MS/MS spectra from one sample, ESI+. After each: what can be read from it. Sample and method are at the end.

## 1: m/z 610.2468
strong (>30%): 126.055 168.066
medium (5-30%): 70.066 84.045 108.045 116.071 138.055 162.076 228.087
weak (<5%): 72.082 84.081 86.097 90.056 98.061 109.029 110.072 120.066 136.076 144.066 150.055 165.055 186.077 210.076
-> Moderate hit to (DAG)(NAM)-A, CC(=O)NC1C(OC2C(CO)OC(O)C(NC(C)=O)C2OC(C)C(=O)NC(C)C(=O)O)OC(COC(C)=O)C(O)C1O; C24H39N3O15 as [M+H]+. The formula is firmer than the structure. Retention time: 8.6 min.
Peak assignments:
  84.045: C4H6NO+
  86.097: C5H12N+
  108.045: C6H6NO+
  126.055: C6H8NO2+
  138.055: C7H8NO2+
  144.066: C6H10NO3+
  168.066: C8H10NO3+
  186.077: C8H12NO4+
  228.087: C10H14NO5+

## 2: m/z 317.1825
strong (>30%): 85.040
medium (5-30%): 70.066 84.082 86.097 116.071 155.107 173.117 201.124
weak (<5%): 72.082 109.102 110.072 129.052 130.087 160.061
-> C13H25N4O5+ fits the precursor and fragments; [M+H]+ of C13H24N4O5. Structure not assigned. Retention time: 8.6 min.
Peak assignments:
  70.066: C4H8N+
  84.082: C5H10N+
  85.040: C3H5N2O+
  86.097: C5H12N+
  116.071: C5H10NO2+
  155.107: C9H15O2+
  173.117: C9H17O3+
  201.124: C9H17N2O3+

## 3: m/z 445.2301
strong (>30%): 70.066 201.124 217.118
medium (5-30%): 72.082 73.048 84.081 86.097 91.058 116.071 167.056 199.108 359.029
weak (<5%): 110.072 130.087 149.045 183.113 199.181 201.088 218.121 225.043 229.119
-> Likely formula C19H32N4O8 ([M+H]+, ion C19H33N4O8+). Estimated probability 0.98. Retention time: 8.6 min.
Peak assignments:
  70.066: C4H8N+
  72.082: C4H10N+
  84.081: C5H10N+
  86.097: C5H12N+
  116.071: C5H10NO2+
  167.056: C5H11O6+
  199.108: C9H15N2O3+
  199.181: C11H23N2O+
  201.088: C8H13N2O4+
  201.124: C9H17N2O3+
  217.118: C9H17N2O4+

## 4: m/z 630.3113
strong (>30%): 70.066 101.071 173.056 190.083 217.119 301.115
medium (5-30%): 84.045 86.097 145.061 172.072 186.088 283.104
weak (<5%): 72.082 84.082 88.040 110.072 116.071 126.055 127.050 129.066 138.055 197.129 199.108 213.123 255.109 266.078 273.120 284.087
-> The ion is C26H44N7O11+. Estimated probability 0.99. Retention time: 8.6 min.
Peak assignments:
  70.066: C4H8N+
  84.045: C4H6NO+
  86.097: C5H12N+
  88.040: C3H6NO2+
  101.071: C4H9N2O+
  116.071: C5H10NO2+
  145.061: C5H9N2O3+
  172.072: C6H10N3O3+
  173.056: C6H9N2O4+
  186.088: C7H12N3O3+
  190.083: C6H12N3O4+
  199.108: C9H15N2O3+
  217.119: C9H17N2O4+

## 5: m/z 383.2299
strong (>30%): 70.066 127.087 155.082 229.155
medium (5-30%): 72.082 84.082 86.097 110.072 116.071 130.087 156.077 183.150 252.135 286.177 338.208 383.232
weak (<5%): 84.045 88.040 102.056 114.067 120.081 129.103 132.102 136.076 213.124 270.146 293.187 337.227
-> Likely formula C18H30N4O5 ([M+H]+, ion C18H31N4O5+). Estimated probability 0.98. Retention time: 8.4 min.
Peak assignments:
  70.066: C4H8N+
  72.082: C4H10N+
  84.045: C4H6NO+
  84.082: C5H10N+
  86.097: C5H12N+
  102.056: C4H8NO2+
  110.072: C5H8N3+
  116.071: C5H10NO2+
  120.081: C8H10N+
  127.087: C6H11N2O+
  129.103: C6H13N2O+
  130.087: C6H12NO2+
  132.102: C6H14NO2+
  136.076: C8H10NO+
  155.082: C7H11N2O2+
  156.077: C6H10N3O2+
  183.150: C10H19N2O+
  213.124: C10H17N2O3+
  229.155: C11H21N2O3+
  252.135: C12H18N3O3+
  286.177: C13H24N3O4+ (C5H7NO lost)
  337.227: C17H29N4O3+ (CH2O2 lost)
  338.208: C17H28N3O4+ (CH3NO lost)
  383.232: precursor

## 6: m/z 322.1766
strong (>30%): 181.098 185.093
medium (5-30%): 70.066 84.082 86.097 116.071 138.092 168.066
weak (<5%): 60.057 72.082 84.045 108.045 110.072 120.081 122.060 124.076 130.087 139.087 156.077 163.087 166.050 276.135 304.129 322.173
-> Ion formula probably C16H24N3O4+. Another ion of the same compound would help confirm this. Estimated probability 0.51. Retention time: 8.4 min.
Peak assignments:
  70.066: C4H8N+
  72.082: C4H10N+
  84.082: C5H10N+
  86.097: C5H12N+
  110.072: C5H8N3+
  116.071: C5H10NO2+
  138.092: C8H12NO+
  168.066: C8H10NO3+
  181.098: C9H13N2O2+
  185.093: C8H13N2O3+

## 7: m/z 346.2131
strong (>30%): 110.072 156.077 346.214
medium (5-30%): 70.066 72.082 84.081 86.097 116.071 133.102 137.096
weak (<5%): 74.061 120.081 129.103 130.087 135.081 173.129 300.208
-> Likely formula C19H27N3O3 ([M+H]+, ion C19H28N3O3+). Estimated probability 0.76. Retention time: 8.6 min.
Peak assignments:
  70.066: C4H8N+
  72.082: C4H10N+
  84.081: C5H10N+
  86.097: C5H12N+
  110.072: C5H8N3+
  116.071: C5H10NO2+
  120.081: C8H10N+
  133.102: C10H13+
  137.096: C9H13O+
  156.077: C6H10N3O2+
  346.214: precursor

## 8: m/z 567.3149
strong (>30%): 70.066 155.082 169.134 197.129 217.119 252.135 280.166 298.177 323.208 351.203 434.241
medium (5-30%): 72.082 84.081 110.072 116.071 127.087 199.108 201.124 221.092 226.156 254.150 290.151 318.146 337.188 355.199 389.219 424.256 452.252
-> Likely formula C26H42N6O8 ([M+H]+, ion C26H43N6O8+). Class: Polypeptides. Estimated probability 0.99. Retention time: 8.4 min.
Structure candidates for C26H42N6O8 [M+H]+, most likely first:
  CC(C)C(NC(=O)C1CCCN1C(=O)CNC(=O)C1CCCN1)C(=O)NC(C(=O)N1CCCC1C(=O)O)C(C)O (in silico): 21%
  something else: 79%
Peak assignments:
  70.066: C4H8N+
  72.082: C4H10N+
  84.081: C5H10N+
  110.072: C5H8N3+
  116.071: C5H10NO2+
  127.087: C6H11N2O+
  155.082: C7H11N2O2+
  169.134: C9H17N2O+
  197.129: C10H17N2O2+
  199.108: C9H15N2O3+
  201.124: C9H17N2O3+
  217.119: C9H17N2O4+
  221.092: C11H13N2O3+
  226.156: C11H20N3O2+
  252.135: C12H18N3O3+
  254.150: C12H20N3O3+
  280.166: C14H22N3O3+
  290.151: C15H20N3O3+
  298.177: C14H24N3O4+
  318.146: C16H20N3O4+
  355.199: C16H27N4O5+
  424.256: C20H34N5O5+
  434.241: C21H32N5O5+
  452.252: C21H34N5O6+

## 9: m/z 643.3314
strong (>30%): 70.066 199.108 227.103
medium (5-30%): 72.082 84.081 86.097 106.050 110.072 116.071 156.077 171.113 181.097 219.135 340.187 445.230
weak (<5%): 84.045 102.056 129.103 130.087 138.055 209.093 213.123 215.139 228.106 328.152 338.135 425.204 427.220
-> Likely formula C28H46N6O11 ([M+H]+, ion C28H47N6O11+). Estimated probability 0.99. Retention time: 8.5 min.
Peak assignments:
  70.066: C4H8N+
  72.082: C4H10N+
  84.081: C5H10N+
  86.097: C5H12N+
  102.056: C4H8NO2+
  106.050: C3H8NO3+
  110.072: C5H8N3+
  116.071: C5H10NO2+
  156.077: C6H10N3O2+
  171.113: C8H15N2O2+
  181.097: C9H13N2O2+
  199.108: C9H15N2O3+
  215.139: C10H19N2O3+
  219.135: C9H19N2O4+
  227.103: C10H15N2O4+
  340.187: C16H26N3O5+
  445.230: C19H33N4O8+

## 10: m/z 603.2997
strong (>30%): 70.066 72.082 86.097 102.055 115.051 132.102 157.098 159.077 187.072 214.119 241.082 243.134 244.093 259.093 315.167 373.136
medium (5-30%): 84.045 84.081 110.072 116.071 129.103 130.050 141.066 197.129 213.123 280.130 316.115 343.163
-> Likely formula C25H42N6O11 ([M+H]+, ion C25H43N6O11+). Estimated probability 0.98. Retention time: 8.7 min.
Peak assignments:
  70.066: C4H8N+
  72.082: C4H10N+
  84.045: C4H6NO+
  84.081: C5H10N+
  86.097: C5H12N+
  102.055: C4H8NO2+
  110.072: C5H8N3+
  115.051: C4H7N2O2+
  116.071: C5H10NO2+
  129.103: C6H13N2O+
  130.050: C5H8NO3+
  132.102: C6H14NO2+
  141.066: C6H9N2O2+
  157.098: C7H13N2O2+
  159.077: C6H11N2O3+
  187.072: C7H11N2O4+
  197.129: C10H17N2O2+
  213.123: C10H17N2O3+
  214.119: C9H16N3O3+
  241.082: C10H13N2O5+
  243.134: C11H19N2O4+
  244.093: C9H14N3O5+
  259.093: C10H15N2O6+
  280.130: C13H18N3O4+
  373.136: C14H21N4O8+

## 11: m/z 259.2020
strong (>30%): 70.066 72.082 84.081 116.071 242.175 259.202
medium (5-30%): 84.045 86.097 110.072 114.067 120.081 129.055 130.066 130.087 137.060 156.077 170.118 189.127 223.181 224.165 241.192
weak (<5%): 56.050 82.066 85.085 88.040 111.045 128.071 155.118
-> Likely formula C13H26N2O3 ([M+H]+, ion C13H27N2O3+). Estimated probability 0.98. Retention time: 8.6 min.
Structure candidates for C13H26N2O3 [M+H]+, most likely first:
  NCCCCNC(=O)CCCCCCCC(=O)O (in silico): 15%
  something else: 85%
Peak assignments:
  56.050: C3H6N+
  70.066: C4H8N+
  72.082: C4H10N+
  82.066: C5H8N+
  84.045: C4H6NO+
  84.081: C5H10N+
  86.097: C5H12N+
  88.040: C3H6NO2+
  111.045: C6H7O2+
  116.071: C5H10NO2+
  120.081: C8H10N+
  128.071: C6H10NO2+
  129.055: C6H9O3+
  130.066: C9H8N+
  130.087: C6H12NO2+
  137.060: C8H9O2+
  155.118: C8H15N2O+
  170.118: C9H16NO2+ (C4H11NO lost)
  223.181: C13H23N2O+ (2 H2O lost)
  224.165: C13H22NO2+ (H2O + NH3 lost)
  241.192: C13H25N2O2+ (H2O lost)
  242.175: C13H24NO3+ (NH3 lost)
  259.202: precursor

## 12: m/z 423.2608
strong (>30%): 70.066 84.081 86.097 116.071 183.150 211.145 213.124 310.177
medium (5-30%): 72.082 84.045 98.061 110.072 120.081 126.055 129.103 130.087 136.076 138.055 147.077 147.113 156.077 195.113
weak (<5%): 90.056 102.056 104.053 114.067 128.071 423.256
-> Likely formula C21H34N4O5 ([M+H]+, ion C21H35N4O5+). Estimated probability 0.97. Retention time: 8.2 min.
Structure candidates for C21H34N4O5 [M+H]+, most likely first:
  CC(C)CC(N)C(=O)N1CCCC1C(=O)N1CCCC1C(=O)N1CCCC1C(=O)O (in silico): 12%
  CCC(C)C(N)C(=O)N1CCCC1C(=O)N1CCCC1C(=O)N1CCCC1C(=O)O (in silico): 9%
  something else: 79%
Peak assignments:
  70.066: C4H8N+
  72.082: C4H10N+
  84.045: C4H6NO+
  84.081: C5H10N+
  86.097: C5H12N+
  90.056: C3H8NO2+
  98.061: C5H8NO+
  102.056: C4H8NO2+
  110.072: C5H8N3+
  114.067: C4H8N3O+
  116.071: C5H10NO2+
  120.081: C8H10N+
  126.055: C6H8NO2+
  128.071: C6H10NO2+
  129.103: C6H13N2O+
  130.087: C6H12NO2+
  136.076: C8H10NO+
  138.055: C7H8NO2+
  147.077: C5H11N2O3+
  147.113: C6H15N2O2+
  156.077: C6H10N3O2+
  183.150: C10H19N2O+
  195.113: C10H15N2O2+
  211.145: C11H19N2O2+
  213.124: C10H17N2O3+
  310.177: C15H24N3O4+

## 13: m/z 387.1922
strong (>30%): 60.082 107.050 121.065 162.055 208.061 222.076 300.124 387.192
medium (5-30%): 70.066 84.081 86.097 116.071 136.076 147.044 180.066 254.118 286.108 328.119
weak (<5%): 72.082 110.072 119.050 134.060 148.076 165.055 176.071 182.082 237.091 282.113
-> Likely formula C21H27N2O5 ([M]+, ion C21H27N2O5+). Estimated probability 0.93. Retention time: 8.4 min.
Structure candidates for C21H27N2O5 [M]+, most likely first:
  C[N+](C)(C)C(Cc1ccc(O)cc1)C(=O)NC(Cc1ccc(O)cc1)C(=O)O (in silico): 22%
  something else: 78%
Peak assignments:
  60.082: C3H10N+
  70.066: C4H8N+
  84.081: C5H10N+
  86.097: C5H12N+
  107.050: C7H7O+
  116.071: C5H10NO2+
  119.050: C8H7O+
  121.065: C8H9O+
  136.076: C8H10NO+
  147.044: C9H7O2+
  148.076: C9H10NO+
  162.055: C9H8NO2+
  180.066: C9H10NO3+
  208.061: C10H10NO4+
  222.076: C11H12NO4+
  237.091: C16H13O2+
  254.118: C16H16NO2+
  282.113: C17H16NO3+
  286.108: C16H16NO4+
  300.124: C17H18NO4+ (C4H9NO lost)
  328.119: C18H18NO5+ (C3H9N lost)
  387.192: precursor

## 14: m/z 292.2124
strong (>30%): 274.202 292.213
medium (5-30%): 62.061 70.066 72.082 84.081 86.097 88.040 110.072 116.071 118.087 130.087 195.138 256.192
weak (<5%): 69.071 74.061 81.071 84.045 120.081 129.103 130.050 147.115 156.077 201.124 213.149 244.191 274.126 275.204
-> Likely formula C14H29NO5 ([M+H]+, ion C14H30NO5+). Estimated probability 0.81. Retention time: 8.6 min.
Peak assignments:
  62.061: C2H8NO+
  69.071: C5H9+
  70.066: C4H8N+
  72.082: C4H10N+
  84.045: C4H6NO+
  84.081: C5H10N+
  86.097: C5H12N+
  88.040: C3H6NO2+
  116.071: C5H10NO2+
  118.087: C5H12NO2+
  120.081: C8H10N+
  130.087: C6H12NO2+
  195.138: C12H19O2+ (C2H11NO3 lost)
  213.149: C12H21O3+ (C2H9NO2 lost)
  244.191: C13H26NO3+ (CH4O2 lost)
  256.192: C14H26NO3+ (2 H2O lost)
  274.202: C14H28NO4+ (H2O lost)
  292.213: precursor

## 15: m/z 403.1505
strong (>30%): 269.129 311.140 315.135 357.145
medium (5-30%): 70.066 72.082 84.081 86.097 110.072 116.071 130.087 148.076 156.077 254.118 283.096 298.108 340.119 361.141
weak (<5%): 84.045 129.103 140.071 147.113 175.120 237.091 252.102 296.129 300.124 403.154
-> Likely formula C20H22N2O7 ([M+H]+, ion C20H23N2O7+). Estimated probability 0.95. Retention time: 8.5 min.
Peak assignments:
  70.066: C4H8N+
  72.082: C4H10N+
  84.045: C4H6NO+
  84.081: C5H10N+
  86.097: C5H12N+
  116.071: C5H10NO2+
  129.103: C6H13N2O+
  130.087: C6H12NO2+
  140.071: C7H10NO2+
  147.113: C6H15N2O2+
  148.076: C9H10NO+
  252.102: C16H14NO2+
  254.118: C16H16NO2+
  269.129: C16H17N2O2+
  283.096: C17H15O4+
  298.108: C17H16NO4+
  300.124: C17H18NO4+
  311.140: C18H19N2O3+ (C2H4O4 lost)
  315.135: C17H19N2O4+ (C3H4O3 lost)
  340.119: C19H18NO5+ (CH5NO2 lost)
  357.145: C19H21N2O5+ (CH2O2 lost)
  361.141: C18H21N2O6+ (C2H2O lost)
  403.154: precursor

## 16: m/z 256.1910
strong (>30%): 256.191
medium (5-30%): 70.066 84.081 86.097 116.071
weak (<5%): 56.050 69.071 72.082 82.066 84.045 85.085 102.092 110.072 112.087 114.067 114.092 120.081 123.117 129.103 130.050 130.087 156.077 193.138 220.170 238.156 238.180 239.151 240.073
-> The ion is C14H26NO3+. Estimated probability 0.98. Retention time: 8.6 min.
Peak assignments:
  56.050: C3H6N+
  69.071: C5H9+
  70.066: C4H8N+
  72.082: C4H10N+
  82.066: C5H8N+
  84.045: C4H6NO+
  84.081: C5H10N+
  86.097: C5H12N+
  102.092: C5H12NO+
  114.092: C6H12NO+
  116.071: C5H10NO2+
  120.081: C8H10N+
  123.117: C9H15+
  130.050: C5H8NO3+
  130.087: C6H12NO2+
  220.170: C14H22NO+ (2 H2O lost)
  238.180: C14H24NO2+ (H2O lost)
  256.191: precursor

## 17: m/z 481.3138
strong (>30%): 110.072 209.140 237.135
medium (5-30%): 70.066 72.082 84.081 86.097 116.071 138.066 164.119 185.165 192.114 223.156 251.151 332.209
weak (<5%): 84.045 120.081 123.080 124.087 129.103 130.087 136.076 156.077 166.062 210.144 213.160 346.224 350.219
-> Likely formula C23H40N6O5 ([M+H]+, ion C23H41N6O5+). Estimated probability 0.96. Retention time: 8.5 min.
Peak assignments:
  70.066: C4H8N+
  72.082: C4H10N+
  84.081: C5H10N+
  86.097: C5H12N+
  110.072: C5H8N3+
  116.071: C5H10NO2+
  124.087: C6H10N3+
  136.076: C8H10NO+
  138.066: C6H8N3O+
  164.119: C9H14N3+
  185.165: C10H21N2O+
  192.114: C10H14N3O+
  237.135: C11H17N4O2+
  251.151: C12H19N4O2+
  332.209: C17H26N5O2+

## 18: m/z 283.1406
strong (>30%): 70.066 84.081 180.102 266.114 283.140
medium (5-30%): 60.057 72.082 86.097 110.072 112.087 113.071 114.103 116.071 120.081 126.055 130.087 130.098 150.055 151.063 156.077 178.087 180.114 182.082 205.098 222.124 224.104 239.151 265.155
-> Ion formula probably C12H19N4O4+. Estimated probability 0.79. Retention time: 8.6 min.
Peak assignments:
  70.066: C4H8N+
  72.082: C4H10N+
  84.081: C5H10N+
  86.097: C5H12N+
  110.072: C5H8N3+
  112.087: C5H10N3+
  113.071: C5H9N2O+
  114.103: C5H12N3+
  116.071: C5H10NO2+
  120.081: C8H10N+
  126.055: C6H8NO2+
  130.087: C6H12NO2+
  130.098: C5H12N3O+
  150.055: C8H8NO2+
  151.063: C8H9NO2+•
  156.077: C6H10N3O2+
  178.087: C10H12NO2+
  180.102: C10H14NO2+
  180.114: C9H14N3O+
  182.082: C9H12NO3+
  205.098: C11H13N2O2+ (CH6N2O2 lost)
  222.124: C11H16N3O2+ (CH3NO2 lost)
  224.104: C10H14N3O3+ (C2H5NO lost)
  239.151: C11H19N4O2+ (CO2 lost)
  266.114: C12H16N3O4+ (NH3 lost)
  283.140: precursor

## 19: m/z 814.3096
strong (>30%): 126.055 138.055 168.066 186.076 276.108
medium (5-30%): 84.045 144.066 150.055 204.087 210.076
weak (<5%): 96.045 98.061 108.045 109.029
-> The ion is C32H52N3O21+. Estimated probability 0.94. Retention time: 8.6 min.
Peak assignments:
  84.045: C4H6NO+
  109.029: C6H5O2+
  126.055: C6H8NO2+
  138.055: C7H8NO2+
  144.066: C6H10NO3+
  150.055: C8H8NO2+
  168.066: C8H10NO3+
  186.076: C8H12NO4+
  204.087: C8H14NO5+
  210.076: C10H12NO4+
  276.108: C11H18NO7+

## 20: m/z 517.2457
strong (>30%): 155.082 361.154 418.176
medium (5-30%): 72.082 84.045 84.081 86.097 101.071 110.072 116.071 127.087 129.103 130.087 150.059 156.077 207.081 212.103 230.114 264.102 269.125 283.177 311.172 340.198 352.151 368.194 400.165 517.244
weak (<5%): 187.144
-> Likely formula C21H36N6O7S ([M+H]+, ion C21H37N6O7S+). Estimated probability 0.96. Retention time: 8.4 min.
Structure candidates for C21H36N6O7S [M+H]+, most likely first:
  CSCCC(NC(=O)CNC(=O)CNC(=O)C1CCCN1C(=O)CNC(=O)C(N)C(C)C)C(=O)O (in silico): 11%
  something else: 89%
Peak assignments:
  72.082: C4H10N+
  84.045: C4H6NO+
  84.081: C5H10N+
  86.097: C5H12N+
  101.071: C4H9N2O+
  110.072: C5H8N3+
  116.071: C5H10NO2+
  127.087: C6H11N2O+
  129.103: C6H13N2O+
  130.087: C6H12NO2+
  150.059: C5H12NO2S+
  155.082: C7H11N2O2+
  156.077: C6H10N3O2+
  187.144: C9H19N2O2+
  212.103: C9H14N3O3+
  230.114: C9H16N3O4+
  269.125: C11H17N4O4+
  311.172: C14H23N4O4+
  340.198: C15H26N5O4+
  361.154: C14H25N4O5S+
  400.165: C16H26N5O5S+
  418.176: C16H28N5O6S+ (C5H9NO lost)
  517.244: precursor

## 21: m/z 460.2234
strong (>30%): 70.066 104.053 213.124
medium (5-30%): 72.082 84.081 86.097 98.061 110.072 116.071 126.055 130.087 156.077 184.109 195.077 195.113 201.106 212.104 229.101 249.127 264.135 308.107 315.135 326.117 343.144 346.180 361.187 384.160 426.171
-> Likely formula C19H33N5O6S ([M+H]+, ion C19H34N5O6S+). Estimated probability 0.97. Retention time: 8.3 min.
Structure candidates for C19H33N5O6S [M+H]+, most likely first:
  CSCCC(NC(=O)C1CCCN1C(=O)C(N)CC(N)=O)C(=O)NC(C(=O)O)C(C)C (in silico): 12%
  something else: 88%
Peak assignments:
  70.066: C4H8N+
  72.082: C4H10N+
  84.081: C5H10N+
  86.097: C5H12N+
  98.061: C5H8NO+
  104.053: C4H10NS+
  110.072: C5H8N3+
  116.071: C5H10NO2+
  126.055: C6H8NO2+
  130.087: C6H12NO2+
  156.077: C6H10N3O2+
  184.109: C8H14N3O2+
  195.077: C9H11N2O3+
  195.113: C10H15N2O2+
  201.106: C9H17N2OS+
  212.104: C9H14N3O3+
  213.124: C10H17N2O3+
  229.101: C10H17N2O2S+
  264.135: C13H18N3O3+
  326.117: C14H20N3O4S+
  343.144: C14H23N4O4S+
  346.180: C15H28N3O4S+
  361.187: C18H25N4O4+ (CH9NO2S lost)
  384.160: C17H26N3O5S+ (C2H8N2O lost)

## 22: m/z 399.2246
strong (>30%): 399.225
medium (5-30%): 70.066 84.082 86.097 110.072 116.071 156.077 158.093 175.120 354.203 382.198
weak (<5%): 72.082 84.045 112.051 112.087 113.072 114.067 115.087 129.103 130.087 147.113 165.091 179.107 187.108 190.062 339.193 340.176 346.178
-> Likely formula C18H30N4O6 ([M+H]+, ion C18H31N4O6+). Estimated probability 0.78. Retention time: 8.4 min.
Peak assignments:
  70.066: C4H8N+
  72.082: C4H10N+
  84.045: C4H6NO+
  84.082: C5H10N+
  86.097: C5H12N+
  110.072: C5H8N3+
  112.051: C4H6N3O+
  112.087: C5H10N3+
  113.072: C5H9N2O+
  114.067: C4H8N3O+
  115.087: C5H11N2O+
  116.071: C5H10NO2+
  129.103: C6H13N2O+
  130.087: C6H12NO2+
  147.113: C6H15N2O2+
  156.077: C6H10N3O2+
  158.093: C6H12N3O2+
  165.091: C10H13O2+
  175.120: C6H15N4O2+
  179.107: C11H15O2+
  187.108: C8H15N2O3+
  190.062: C9H8N3O2+
  339.193: C17H27N2O5+ (CH4N2O lost)
  346.178: C18H24N3O4+ (2 H2O + NH3 lost)
  354.203: C17H28N3O5+ (CH3NO lost)
  382.198: C18H28N3O6+ (NH3 lost)
  399.225: precursor

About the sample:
Organism: Mus musculus
Acquired on: Q-Exactive
Study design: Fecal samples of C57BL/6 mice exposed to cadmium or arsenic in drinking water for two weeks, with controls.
Material: feces
Method: nanoLC Q-Exactive positive DDA
Time: 2 weeks exposure
Medium: drinking water
Strain: C57BL/6
Study: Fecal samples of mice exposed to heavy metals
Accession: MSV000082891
